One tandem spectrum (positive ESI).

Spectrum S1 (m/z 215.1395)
83.052 : 26
116.070 : 1000 (C5H10NO2+ (loss of C5H9NO))
117.079 : 42
133.960 : 24
166.990 : 36
177.957 : 24
184.116 : 42
189.987 : 31
198.081 : 50
215.140 : 529 (C10H19N2O3+ precursor)
Interpretation: Ion C10H19N2O3+, likely [M+H]+ of C10H18N2O3; structure open. Confidence 0.93. Elutes at 0.5 min.
Possible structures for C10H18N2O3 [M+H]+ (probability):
- Valylproline, CC(C)C(N)C(=O)N1CCCC1C(=O)O: 13%
- something else: 87%

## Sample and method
Organism or sample type: Homo sapiens
MS platform: impact
Preparation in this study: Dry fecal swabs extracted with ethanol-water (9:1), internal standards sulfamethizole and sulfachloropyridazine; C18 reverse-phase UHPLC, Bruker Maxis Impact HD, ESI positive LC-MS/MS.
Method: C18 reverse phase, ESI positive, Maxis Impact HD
Material: feces
Time: day 2
Clinical group: healthy
Extract: ethanol-water (9:1)
Study: Malawi Legume Study
Repository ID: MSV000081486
